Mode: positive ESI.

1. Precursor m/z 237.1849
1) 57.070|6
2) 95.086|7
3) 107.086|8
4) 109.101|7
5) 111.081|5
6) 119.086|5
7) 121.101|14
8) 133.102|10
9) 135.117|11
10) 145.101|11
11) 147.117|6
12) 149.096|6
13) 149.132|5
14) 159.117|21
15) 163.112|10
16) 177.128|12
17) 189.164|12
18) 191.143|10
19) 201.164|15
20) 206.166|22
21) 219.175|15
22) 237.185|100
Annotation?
Composition C15H25O2+; not identified further. (p = 1.00). Retention 3.7 min.
Peak formulas, by exact mass: 57.070 C4H9+ (C11H16O2 lost); 95.086 C7H11+ (C8H14O2 lost); 107.086 C8H11+ (C7H14O2 lost); 109.101 C8H13+ (C7H12O2 lost); 111.081 C7H11O+ (C8H14O lost); 119.086 C9H11+ (C6H14O2 lost); 121.101 C9H13+ (C6H12O2 lost); 133.102 C10H13+ (C5H12O2 lost); 135.117 C10H15+ (C5H10O2 lost); 147.117 C11H15+ (C4H10O2 lost); 149.096 C10H13O+ (C5H12O lost); 149.132 C11H17+ (C4H8O2 lost); 159.117 C12H15+ (C3H10O2 lost); 163.112 C11H15O+ (C4H10O lost); 177.128 C12H17O+ (C3H8O lost); 189.164 C14H21+ (CH4O2 lost); 191.143 C13H19O+ (C2H6O lost); 201.164 C15H21+ (2 H2O lost); 206.166 C14H22O+•; 219.175 C15H23O+ (H2O lost); 237.185 precursor

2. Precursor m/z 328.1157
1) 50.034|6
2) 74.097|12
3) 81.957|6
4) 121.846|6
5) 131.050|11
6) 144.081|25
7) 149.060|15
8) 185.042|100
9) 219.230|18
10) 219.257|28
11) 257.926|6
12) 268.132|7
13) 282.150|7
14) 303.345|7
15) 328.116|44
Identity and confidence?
Composition C16H19NNaO5+; not identified further. Another ion of the same compound would help confirm this. (p = 0.91). Retention 3.8 min.
Peak formulas, by exact mass: 74.097 C4H12N+; 131.050 C9H7O+ (C7H12NNaO4 lost); 144.081 C10H10N+ (C6H9NaO5 lost); 149.060 C9H9O2+ (C7H10NNaO3 lost); 185.042 C6H10NaO5+ (C10H9N lost); 328.116 precursor

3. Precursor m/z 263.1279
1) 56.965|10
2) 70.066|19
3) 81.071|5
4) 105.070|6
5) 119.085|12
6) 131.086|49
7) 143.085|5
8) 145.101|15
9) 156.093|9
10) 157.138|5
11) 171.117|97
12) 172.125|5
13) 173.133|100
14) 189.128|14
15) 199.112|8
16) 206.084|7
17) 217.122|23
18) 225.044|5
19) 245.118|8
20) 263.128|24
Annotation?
Formula only (level 4): C15H18O4, [M+H]+. Retention 3.8 min.
Peak formulas, by exact mass: 81.071 C6H9+ (C9H10O4 lost); 105.070 C8H9+ (C7H10O4 lost); 119.085 C9H11+ (C6H8O4 lost); 131.086 C10H11+ (C5H8O4 lost); 143.085 C11H11+ (C4H8O4 lost); 145.101 C11H13+ (C4H6O4 lost); 171.117 C13H15+ (C2H4O4 lost); 173.133 C13H17+ (C2H2O4 lost); 189.128 C13H17O+ (C2H2O3 lost); 199.112 C14H15O+ (CH2O2 + H2O lost); 217.122 C14H17O2+ (CH2O2 lost); 245.118 C15H17O3+ (H2O lost); 263.128 precursor

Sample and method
Organisms in the study include: Botrytis cinerea, Bacillus subtilis
MS platform: Q Exactive HF
Study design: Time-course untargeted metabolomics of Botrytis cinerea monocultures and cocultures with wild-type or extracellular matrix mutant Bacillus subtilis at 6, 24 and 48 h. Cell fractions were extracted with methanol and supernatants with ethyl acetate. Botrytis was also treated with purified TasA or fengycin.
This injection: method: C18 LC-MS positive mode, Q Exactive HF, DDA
Project: Botrytis-Bacillus - Interaction
Tags: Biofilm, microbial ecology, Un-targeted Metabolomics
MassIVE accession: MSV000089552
